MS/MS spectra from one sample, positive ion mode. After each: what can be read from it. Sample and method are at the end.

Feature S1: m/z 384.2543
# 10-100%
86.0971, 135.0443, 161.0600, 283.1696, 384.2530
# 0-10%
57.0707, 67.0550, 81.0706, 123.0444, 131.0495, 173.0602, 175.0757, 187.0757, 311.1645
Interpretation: Putatively guineensine (C24H33NO3, [M+H]+): CC(C)CNC(=O)C=CC=CCCCCCCC=Cc1ccc2c(c1)OCO2 The spectrum does not place double bonds or branches. Belongs to Organoheterocyclic compounds > Benzodioxoles. RT = 2078 s.
Assigned peaks: 384.2530: C24H34NO3+ (precursor) | 311.1645: C20H23O3+ | 283.1696: C19H23O2+ | 187.0757: C12H11O2+ | 175.0757: C11H11O2+ | 173.0602: C11H9O2+ | 161.0600: C10H9O2+ | 135.0443: C8H7O2+ | 131.0495: C9H7O+ | 123.0444: C7H7O2+ | 86.0971: C5H12N+ | 81.0706: C6H9+ | 67.0550: C5H7+ | 57.0707: C4H9+

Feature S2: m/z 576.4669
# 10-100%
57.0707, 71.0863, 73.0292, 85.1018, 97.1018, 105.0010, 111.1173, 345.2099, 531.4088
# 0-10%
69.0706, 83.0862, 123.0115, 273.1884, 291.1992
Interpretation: C32H66NO5S+; most likely C32H62O5S as [M+NH4]+. No structure assigned. Class: Carboxylic acids and derivatives. (p = 0.90). RT = 2399 s.
Possible structures for C32H62O5S [M+NH4]+ (probability): CCCCCCCCCCCCCCOC(=O)CCS(=O)CCC(=O)OCCCCCCCCCCCC (in silico) (20%) | not listed (80%)
Assigned peaks: 531.4088: C30H59O5S+ | 291.1992: C15H31O3S+ | 273.1884: C15H29O2S+ | 123.0115: C3H7O3S+ | 111.1173: C8H15+ | 105.0010: C3H5O2S+ | 97.1018: C7H13+ | 85.1018: C6H13+ | 83.0862: C6H11+ | 73.0292: C3H5O2+ | 71.0863: C5H11+ | 69.0706: C5H9+ | 57.0707: C4H9+

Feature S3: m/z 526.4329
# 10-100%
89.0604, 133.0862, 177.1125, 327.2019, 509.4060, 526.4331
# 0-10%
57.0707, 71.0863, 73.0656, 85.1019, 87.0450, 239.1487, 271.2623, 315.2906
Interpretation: C27H60NO8+; most likely C27H56O8 as [M+NH4]+. No structure assigned. (p = 0.97). RT = 2104 s.
Possible structures for C27H56O8 [M+NH4]+ (probability): CCCCCCCCCCCCCOCCOCCOCCOCCOCCOCCOCCO (19%) | CCCCCCCCCCCC(C)OCCOCCOCCOCCOCCOCCOCCO (in silico) (10%) | not listed (71%)
Assigned peaks: 526.4331: C27H60NO8+ (precursor) | 509.4060: C27H57O8+ | 327.2019: C14H31O8+ | 85.1019: C6H13+ | 73.0656: C4H9O+ | 71.0863: C5H11+ | 57.0707: C4H9+

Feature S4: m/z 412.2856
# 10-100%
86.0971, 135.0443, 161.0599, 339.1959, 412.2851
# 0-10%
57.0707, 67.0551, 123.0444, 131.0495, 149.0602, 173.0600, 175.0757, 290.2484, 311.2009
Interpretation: Level 2: Brachystamide b | C26H37NO3 | [M+H]+ | CC(C)CNC(=O)C=CC=CCCCCCCCCC=Cc1ccc2c(c1)OCO2 Chain, branch and double-bond positions are not determined. RT = 2286 s.
Assigned peaks: 412.2851: C26H38NO3+ (precursor) | 339.1959: C22H27O3+ | 311.2009: C21H27O2+ | 290.2484: C19H32NO+ | 175.0757: C11H11O2+ | 173.0600: C11H9O2+ | 161.0599: C10H9O2+ | 149.0602: C9H9O2+ | 135.0443: C8H7O2+ | 131.0495: C9H7O+ | 123.0444: C7H7O2+ | 86.0971: C5H12N+ | 67.0551: C5H7+ | 57.0707: C4H9+

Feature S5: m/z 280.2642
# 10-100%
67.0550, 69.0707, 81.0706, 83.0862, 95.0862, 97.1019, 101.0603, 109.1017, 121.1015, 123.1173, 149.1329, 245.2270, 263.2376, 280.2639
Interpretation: Ion formula C18H34NO+; adduct and structure open. (p = 1.00). RT = 2104 s.
Assigned peaks: 280.2639: C18H34NO+ (precursor) | 263.2376: C18H31O+ | 245.2270: C18H29+ | 149.1329: C11H17+ | 123.1173: C9H15+ | 121.1015: C9H13+ | 109.1017: C8H13+ | 97.1019: C7H13+ | 95.0862: C7H11+ | 83.0862: C6H11+ | 81.0706: C6H9+ | 69.0707: C5H9+ | 67.0550: C5H7+

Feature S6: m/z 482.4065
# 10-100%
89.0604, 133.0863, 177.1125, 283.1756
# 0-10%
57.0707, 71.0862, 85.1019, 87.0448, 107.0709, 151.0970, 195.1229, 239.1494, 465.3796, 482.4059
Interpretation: C25H56NO7+; most likely C25H52O7 as [M+NH4]+. No structure assigned. Class: Organooxygen compounds. (p = 0.92). RT = 2065 s.
Possible structures for C25H52O7 [M+NH4]+ (probability): CCCCCCCCCCCCCOCCOCCOCCOCCOCCOCCO (28%) | CCCCCCCCCCCC(C)OCCOCCOCCOCCOCCOCCO (in silico) (6%) | not listed (66%)
Assigned peaks: 482.4059: C25H56NO7+ (precursor) | 465.3796: C25H53O7+ | 283.1756: C12H27O7+

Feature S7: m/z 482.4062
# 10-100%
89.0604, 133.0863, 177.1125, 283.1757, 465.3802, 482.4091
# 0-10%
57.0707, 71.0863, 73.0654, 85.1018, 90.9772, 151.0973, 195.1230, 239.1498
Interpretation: C25H56NO7+; most likely C25H52O7 as [M+NH4]+. No structure assigned. Class: Organooxygen compounds. (p = 0.91). RT = 2115 s.
Possible structures for C25H52O7 [M+NH4]+ (probability): CCCCCCCCCCCCCOCCOCCOCCOCCOCCOCCO (28%) | CCCCCCCCCCCC(C)OCCOCCOCCOCCOCCOCCO (in silico) (6%) | not listed (66%)
Assigned peaks: 482.4091: C25H56NO7+ (precursor) | 465.3802: C25H53O7+ | 283.1757: C12H27O7+ | 71.0863: C5H11+

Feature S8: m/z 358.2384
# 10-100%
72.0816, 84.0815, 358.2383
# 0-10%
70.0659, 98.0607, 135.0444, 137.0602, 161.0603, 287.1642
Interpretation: C22H32NO3+; most likely C22H31NO3 as [M+H]+. No structure assigned. Class: Benzodioxoles. (p = 0.97). RT = 1969 s.
Possible structures for C22H31NO3 [M+H]+ (probability): O=C(CCCCCCCCC=Cc1ccc2c(c1)OCO2)N1CCCC1 (in silico) (21%) | not listed (79%)
Assigned peaks: 358.2383: C22H32NO3+ (precursor) | 287.1642: C18H23O3+ | 161.0603: C10H9O2+ | 137.0602: C8H9O2+ | 135.0444: C8H7O2+ | 98.0607: C5H8NO+ | 84.0815: C5H10N+ | 72.0816: C4H10N+

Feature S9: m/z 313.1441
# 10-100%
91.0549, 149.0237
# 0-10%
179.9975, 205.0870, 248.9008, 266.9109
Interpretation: Benzyl butyl phthalate, CCCCOC(=O)c1ccccc1C(=O)OCc1ccccc1 or a close isomer (C19H20O4, [M+H]+). Class: Benzene and substituted derivatives. (p = 0.94). RT = 1975 s.
Possible structures for C19H20O4 [M+H]+ (probability): Benzyl butyl phthalate, CCCCOC(=O)c1ccccc1C(=O)OCc1ccccc1 (45%) | not listed (55%)
Assigned peaks: 149.0237: C8H5O3+ | 91.0549: C7H7+

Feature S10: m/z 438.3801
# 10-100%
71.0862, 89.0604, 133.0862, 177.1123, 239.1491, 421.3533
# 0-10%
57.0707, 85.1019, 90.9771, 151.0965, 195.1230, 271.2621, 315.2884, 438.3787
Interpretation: C23H52NO6+; most likely C23H48O6 as [M+NH4]+. No structure assigned. Class: Organooxygen compounds. (p = 0.98). RT = 2119 s.
Possible structures for C23H48O6 [M+NH4]+ (probability): 2-[2-[2-[2-(2-tridecoxyethoxy)ethoxy]ethoxy]ethoxy]ethanol, CCCCCCCCCCCCCOCCOCCOCCOCCOCCO (30%) | not listed (70%)
Assigned peaks: 438.3787: C23H52NO6+ (precursor) | 421.3533: C23H49O6+ | 239.1491: C10H23O6+ | 151.0965: C6H15O4+ | 85.1019: C6H13+ | 71.0862: C5H11+ | 57.0707: C4H9+

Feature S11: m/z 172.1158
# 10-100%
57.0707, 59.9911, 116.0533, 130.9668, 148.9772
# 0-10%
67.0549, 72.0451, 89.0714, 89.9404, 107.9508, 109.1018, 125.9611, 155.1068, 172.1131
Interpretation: C9H18NS+; most likely C9H17NS as [M+H]+. No structure assigned. (p = 0.99). RT = 2028 s.
Possible structures for C9H17NS [M+H]+ (probability): 1-isothiocyanato-2,4,4-trimethylpentane, CC(CN=C=S)CC(C)(C)C (12%) | 1-isothiocyanatooctane, CCCCCCCCN=C=S (11%) | CC(C)CCCCCN=C=S (in silico) (9%) | 1-isothiocyanato-2-methylheptane, CCCCCC(C)CN=C=S (3%) | not listed (65%)
Assigned peaks: 116.0533: C5H10NS+ | 109.1018: C8H13+ | 59.9911: CH2NS+ | 57.0707: C4H9+

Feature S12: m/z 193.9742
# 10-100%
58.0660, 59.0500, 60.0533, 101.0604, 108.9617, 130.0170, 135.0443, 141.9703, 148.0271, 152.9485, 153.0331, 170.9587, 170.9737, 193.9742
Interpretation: No annotation. RT = 1952 s

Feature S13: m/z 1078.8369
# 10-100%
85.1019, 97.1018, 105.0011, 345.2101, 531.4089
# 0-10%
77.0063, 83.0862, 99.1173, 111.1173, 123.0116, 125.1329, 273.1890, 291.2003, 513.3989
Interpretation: Not annotated. RT = 2400 s

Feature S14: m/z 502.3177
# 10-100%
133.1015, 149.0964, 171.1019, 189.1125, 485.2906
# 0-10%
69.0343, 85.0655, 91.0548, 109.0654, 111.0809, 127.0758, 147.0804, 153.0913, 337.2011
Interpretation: Level 3: C29H40O6 | [M+NH4]+ | CCCc1ccc(C2OC(C(O)CO)C3OC(c4ccc(CCC)cc4)OC(CCC)C3O2)cc1 or isomer. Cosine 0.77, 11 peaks. RT = 2106 s.
Assigned peaks: 485.2906: C29H41O6+ | 189.1125: C9H17O4+ | 171.1019: C9H15O3+ | 153.0913: C9H13O2+ | 149.0964: C10H13O+ | 147.0804: C10H11O+ | 133.1015: C10H13+ | 109.0654: C7H9O+ | 91.0548: C7H7+ | 85.0655: C5H9O+

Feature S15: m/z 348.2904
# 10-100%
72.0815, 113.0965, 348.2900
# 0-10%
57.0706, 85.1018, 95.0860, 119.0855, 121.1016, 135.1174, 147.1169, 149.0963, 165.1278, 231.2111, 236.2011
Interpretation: Ion formula C22H38NO2+; adduct and structure open. (p = 0.96). RT = 1955 s.
Assigned peaks: 348.2900: C22H38NO2+ (precursor) | 236.2011: C15H26NO+ | 231.2111: C17H27+ | 165.1278: C11H17O+ | 149.0963: C10H13O+ | 147.1169: C11H15+ | 135.1174: C10H15+ | 121.1016: C9H13+ | 119.0855: C9H11+ | 113.0965: C7H13O+ | 95.0860: C7H11+ | 85.1018: C6H13+ | 72.0815: C4H10N+ | 57.0706: C4H9+

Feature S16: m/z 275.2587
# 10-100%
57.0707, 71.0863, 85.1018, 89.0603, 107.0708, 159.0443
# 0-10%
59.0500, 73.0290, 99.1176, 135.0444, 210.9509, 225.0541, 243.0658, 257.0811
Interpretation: C16H35O3+; most likely C16H34O3 as [M+H]+. No structure assigned. (p = 0.99). RT = 1997 s.
Possible structures for C16H34O3 [M+H]+ (probability): 2-(2-dodecoxyethoxy)ethanol, CCCCCCCCCCCCOCCOCCO (49%) | not listed (51%)
Assigned peaks: 107.0708: C4H11O3+ | 85.1018: C6H13+ | 71.0863: C5H11+ | 57.0707: C4H9+

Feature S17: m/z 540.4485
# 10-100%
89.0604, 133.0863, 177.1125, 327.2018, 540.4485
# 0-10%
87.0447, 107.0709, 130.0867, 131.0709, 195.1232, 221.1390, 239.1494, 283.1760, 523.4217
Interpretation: C28H62NO8+; most likely C28H58O8 as [M+NH4]+. No structure assigned. Class: Organooxygen compounds. (p = 0.97). RT = 2198 s.
Possible structures for C28H58O8 [M+NH4]+ (probability): CCCCCCCCCCCCCCOCCOCCOCCOCCOCCOCCOCCO (59%) | not listed (41%)
Assigned peaks: 540.4485: C28H62NO8+ (precursor) | 523.4217: C28H59O8+ | 327.2018: C14H31O8+ | 283.1760: C12H27O7+

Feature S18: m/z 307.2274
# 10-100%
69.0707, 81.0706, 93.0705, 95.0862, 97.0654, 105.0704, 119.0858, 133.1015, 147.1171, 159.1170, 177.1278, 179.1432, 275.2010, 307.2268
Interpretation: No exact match. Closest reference: FA 18:2;O3 ([M+H-2H2O]+ 293.2111), shifted by +14.0157 (+CH2). 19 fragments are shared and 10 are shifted. Ion formula C19H31O3+. The formula is firmer than the structure. RT = 2013 s.
Assigned peaks: 307.2268: C19H31O3+ (precursor) | 275.2010: C18H27O2+ | 177.1278: C12H17O+ | 159.1170: C12H15+ | 147.1171: C11H15+ | 133.1015: C10H13+ | 119.0858: C9H11+ | 105.0704: C8H9+ | 97.0654: C6H9O+ | 95.0862: C7H11+ | 93.0705: C7H9+ | 81.0706: C6H9+ | 69.0707: C5H9+

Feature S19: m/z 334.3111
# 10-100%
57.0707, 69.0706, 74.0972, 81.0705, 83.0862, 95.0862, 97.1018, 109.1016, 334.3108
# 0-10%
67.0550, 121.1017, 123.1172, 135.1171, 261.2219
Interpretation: Ion formula C22H40NO+; adduct and structure open. (p = 1.00). RT = 2370 s.
Assigned peaks: 334.3108: C22H40NO+ (precursor) | 261.2219: C18H29O+ | 135.1171: C10H15+ | 123.1172: C9H15+ | 121.1017: C9H13+ | 109.1016: C8H13+ | 97.1018: C7H13+ | 95.0862: C7H11+ | 83.0862: C6H11+ | 81.0705: C6H9+ | 74.0972: C4H12N+ | 69.0706: C5H9+ | 67.0550: C5H7+ | 57.0707: C4H9+

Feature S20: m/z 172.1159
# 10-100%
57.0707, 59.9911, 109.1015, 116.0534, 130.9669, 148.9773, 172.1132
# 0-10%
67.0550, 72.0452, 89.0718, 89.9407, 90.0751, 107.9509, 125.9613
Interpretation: C9H18NS+; most likely C9H17NS as [M+H]+. No structure assigned. (p = 0.99). RT = 2176 s.
Possible structures for C9H17NS [M+H]+ (probability): 1-isothiocyanato-2,4,4-trimethylpentane, CC(CN=C=S)CC(C)(C)C (12%) | 1-isothiocyanatooctane, CCCCCCCCN=C=S (11%) | CC(C)CCCCCN=C=S (in silico) (9%) | 1-isothiocyanato-2-methylheptane, CCCCCC(C)CN=C=S (3%) | not listed (65%)
Assigned peaks: 116.0534: C5H10NS+ | 109.1015: C8H13+ | 59.9911: CH2NS+ | 57.0707: C4H9+

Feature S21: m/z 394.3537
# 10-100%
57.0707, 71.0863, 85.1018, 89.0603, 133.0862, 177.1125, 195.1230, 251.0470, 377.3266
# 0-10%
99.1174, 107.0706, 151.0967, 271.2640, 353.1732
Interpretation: C21H48NO5+; most likely C21H44O5 as [M+NH4]+. No structure assigned. Class: Organooxygen compounds. (p = 0.97). RT = 2128 s.
Possible structures for C21H44O5 [M+NH4]+ (probability): 2-[2-[2-(2-tridecoxyethoxy)ethoxy]ethoxy]ethanol, CCCCCCCCCCCCCOCCOCCOCCOCCO (30%) | 2-[2-[2-[2-(11-methyldodecoxy)ethoxy]ethoxy]ethoxy]ethanol, CC(C)CCCCCCCCCCOCCOCCOCCOCCO (5%) | not listed (65%)
Assigned peaks: 377.3266: C21H45O5+ | 195.1230: C8H19O5+ | 151.0967: C6H15O4+ | 107.0706: C4H11O3+ | 85.1018: C6H13+ | 71.0863: C5H11+ | 57.0707: C4H9+

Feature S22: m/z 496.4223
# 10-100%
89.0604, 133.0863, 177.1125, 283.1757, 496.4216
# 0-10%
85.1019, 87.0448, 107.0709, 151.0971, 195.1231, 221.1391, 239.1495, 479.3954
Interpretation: C26H58NO7+; most likely C26H54O7 as [M+NH4]+. No structure assigned. Class: Organooxygen compounds. (p = 0.92). RT = 2208 s.
Possible structures for C26H54O7 [M+NH4]+ (probability): 3,6,9,12,15,18-Hexaoxadotriacontan-1-ol, CCCCCCCCCCCCCCOCCOCCOCCOCCOCCOCCO (30%) | CCCCCCCCCCCCC(C)OCCOCCOCCOCCOCCOCCO (in silico) (7%) | not listed (63%)
Assigned peaks: 496.4216: C26H58NO7+ (precursor) | 479.3954: C26H55O7+ | 283.1757: C12H27O7+ | 239.1495: C10H23O6+ | 195.1231: C8H19O5+

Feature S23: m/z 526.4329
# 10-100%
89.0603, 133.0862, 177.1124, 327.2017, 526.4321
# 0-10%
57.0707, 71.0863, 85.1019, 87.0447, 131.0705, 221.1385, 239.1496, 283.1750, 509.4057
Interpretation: C27H60NO8+; most likely C27H56O8 as [M+NH4]+. No structure assigned. Class: Organooxygen compounds. (p = 0.99). RT = 2057 s.
Possible structures for C27H56O8 [M+NH4]+ (probability): CCCCCCCCCCCCCOCCOCCOCCOCCOCCOCCOCCO (19%) | CCCCCCCCCCCC(C)OCCOCCOCCOCCOCCOCCOCCO (in silico) (10%) | not listed (71%)
Assigned peaks: 526.4321: C27H60NO8+ (precursor) | 509.4057: C27H57O8+ | 327.2017: C14H31O8+

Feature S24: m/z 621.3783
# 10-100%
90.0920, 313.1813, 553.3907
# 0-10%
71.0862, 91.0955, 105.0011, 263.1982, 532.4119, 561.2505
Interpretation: Not annotated. RT = 2398 s

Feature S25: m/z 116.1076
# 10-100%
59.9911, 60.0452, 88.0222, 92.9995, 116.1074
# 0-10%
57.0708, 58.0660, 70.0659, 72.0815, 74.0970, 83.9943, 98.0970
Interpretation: Ion formula C6H14NO+; adduct and structure open. (p = 0.97). RT = 2254 s.
Assigned peaks: 116.1074: C6H14NO+ (precursor) | 72.0815: C4H10N+ | 70.0659: C4H8N+ | 60.0452: C2H6NO+ | 58.0660: C3H8N+ | 57.0708: C4H9+

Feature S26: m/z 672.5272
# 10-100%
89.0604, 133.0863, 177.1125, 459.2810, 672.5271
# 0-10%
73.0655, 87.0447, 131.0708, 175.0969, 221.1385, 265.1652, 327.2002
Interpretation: C34H74NO11+; most likely C34H70O11 as [M+NH4]+. No structure assigned. Class: Organooxygen compounds. (p = 0.93). RT = 2172 s.
Possible structures for C34H70O11 [M+NH4]+ (probability): CCCCCCCCCCCCCCOCCOCCOCCOCCOCCOCCOCCOCCOCCOCCO (28%) | CCCCCCCCCCCCC(C)OCCOCCOCCOCCOCCOCCOCCOCCOCCOCCO (in silico) (5%) | not listed (67%)
Assigned peaks: 672.5271: C34H74NO11+ (precursor) | 459.2810: C20H43O11+ | 221.1385: C10H21O5+ | 177.1125: C8H17O4+ | 133.0863: C6H13O3+ | 89.0604: C4H9O2+ | 87.0447: C4H7O2+

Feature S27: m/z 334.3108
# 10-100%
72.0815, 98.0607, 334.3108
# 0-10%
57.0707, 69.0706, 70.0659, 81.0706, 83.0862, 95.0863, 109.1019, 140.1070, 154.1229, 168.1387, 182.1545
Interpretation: Ion formula C22H40NO+; adduct and structure open. Class: Pyrrolidines. (p = 1.00). RT = 2454 s.
Assigned peaks: 334.3108: C22H40NO+ (precursor) | 182.1545: C11H20NO+ | 168.1387: C10H18NO+ | 154.1229: C9H16NO+ | 140.1070: C8H14NO+ | 109.1019: C8H13+ | 98.0607: C5H8NO+ | 95.0863: C7H11+ | 83.0862: C6H11+ | 81.0706: C6H9+ | 72.0815: C4H10N+ | 70.0659: C4H8N+ | 69.0706: C5H9+ | 57.0707: C4H9+

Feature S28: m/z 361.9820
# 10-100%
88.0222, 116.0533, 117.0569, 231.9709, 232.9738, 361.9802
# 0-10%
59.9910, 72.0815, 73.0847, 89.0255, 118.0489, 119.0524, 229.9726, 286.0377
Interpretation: Unknown. RT = 2005 s

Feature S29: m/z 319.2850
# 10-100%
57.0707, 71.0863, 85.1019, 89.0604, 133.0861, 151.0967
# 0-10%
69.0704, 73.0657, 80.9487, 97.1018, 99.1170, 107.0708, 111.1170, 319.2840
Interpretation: [M+H]+ of Triethylene Glycol Monododecyl Ether (C18H38O4); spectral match. CCCCCCCCCCCCOCCOCCOCCO Branching and double-bond position are not determined by this spectrum. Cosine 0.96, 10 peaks. RT = 1992 s.
Assigned peaks: 319.2840: C18H39O4+ (precursor) | 151.0967: C6H15O4+ | 107.0708: C4H11O3+ | 99.1170: C7H15+ | 97.1018: C7H13+ | 85.1019: C6H13+ | 73.0657: C4H9O+ | 71.0863: C5H11+ | 57.0707: C4H9+

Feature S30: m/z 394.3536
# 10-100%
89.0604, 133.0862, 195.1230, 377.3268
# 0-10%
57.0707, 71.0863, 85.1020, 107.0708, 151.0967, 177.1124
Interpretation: C21H48NO5+; most likely C21H44O5 as [M+NH4]+. No structure assigned. Class: Organooxygen compounds. (p = 0.97). RT = 2086 s.
Possible structures for C21H44O5 [M+NH4]+ (probability): 2-[2-[2-(2-tridecoxyethoxy)ethoxy]ethoxy]ethanol, CCCCCCCCCCCCCOCCOCCOCCOCCO (30%) | 2-[2-[2-[2-(11-methyldodecoxy)ethoxy]ethoxy]ethoxy]ethanol, CC(C)CCCCCCCCCCOCCOCCOCCOCCO (5%) | not listed (65%)
Assigned peaks: 377.3268: C21H45O5+ | 195.1230: C8H19O5+ | 151.0967: C6H15O4+ | 107.0708: C4H11O3+

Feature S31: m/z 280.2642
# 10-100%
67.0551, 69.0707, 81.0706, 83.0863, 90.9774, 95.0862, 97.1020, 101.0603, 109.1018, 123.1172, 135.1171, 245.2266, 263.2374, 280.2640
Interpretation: Ion formula C18H34NO+; adduct and structure open. (p = 1.00). RT = 2131 s.
Assigned peaks: 280.2640: C18H34NO+ (precursor) | 263.2374: C18H31O+ | 245.2266: C18H29+ | 135.1171: C10H15+ | 123.1172: C9H15+ | 109.1018: C8H13+ | 97.1020: C7H13+ | 95.0862: C7H11+ | 83.0863: C6H11+ | 81.0706: C6H9+ | 69.0707: C5H9+ | 67.0551: C5H7+

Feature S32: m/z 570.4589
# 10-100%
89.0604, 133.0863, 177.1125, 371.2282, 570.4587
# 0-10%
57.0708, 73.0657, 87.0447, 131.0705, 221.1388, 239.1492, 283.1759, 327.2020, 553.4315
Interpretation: C29H64NO9+; most likely C29H60O9 as [M+NH4]+. No structure assigned. Class: Organooxygen compounds. (p = 0.96). RT = 2055 s.
Possible structures for C29H60O9 [M+NH4]+ (probability): CCCCCCCCCCCC(C)OCCOCCOCCOCCOCCOCCOCCOCCO (26%) | CCCCCCCCCCCCCOCCOCCOCCOCCOCCOCCOCCOCCO (14%) | CCCCCCCCCCC(CC)OCCOCCOCCOCCOCCOCCOCCOCCO (in silico) (4%) | CCCCCCC(CCCCCC)OCCOCCOCCOCCOCCOCCOCCOCCO (in silico) (3%) | not listed (53%)
Assigned peaks: 570.4587: C29H64NO9+ (precursor) | 371.2282: C16H35O9+ | 221.1388: C10H21O5+ | 177.1125: C8H17O4+ | 133.0863: C6H13O3+ | 89.0604: C4H9O2+

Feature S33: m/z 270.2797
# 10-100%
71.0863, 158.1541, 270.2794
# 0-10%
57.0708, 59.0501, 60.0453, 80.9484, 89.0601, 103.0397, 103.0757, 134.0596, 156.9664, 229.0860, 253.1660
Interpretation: C17H36NO+; most likely C17H35NO as [M+H]+. No structure assigned. (p = 0.95). RT = 2236 s.
Possible structures for C17H35NO [M+H]+ (probability): N,N-bis(2-ethylhexyl)formamide, CCCCC(CC)CN(C=O)CC(CC)CCCC (28%) | N,N-dioctylformamide, CCCCCCCCN(C=O)CCCCCCCC (6%) | N-octylnonanamide, CCCCCCCCNC(=O)CCCCCCCC (4%) | not listed (62%)
Assigned peaks: 270.2794: C17H36NO+ (precursor) | 158.1541: C9H20NO+ | 71.0863: C5H11+ | 57.0708: C4H9+

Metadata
Organism: Piper sarmentosum
Instrument: Q Exactive
Study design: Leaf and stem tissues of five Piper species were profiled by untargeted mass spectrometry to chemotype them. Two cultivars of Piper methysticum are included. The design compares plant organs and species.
Material: stem
Project: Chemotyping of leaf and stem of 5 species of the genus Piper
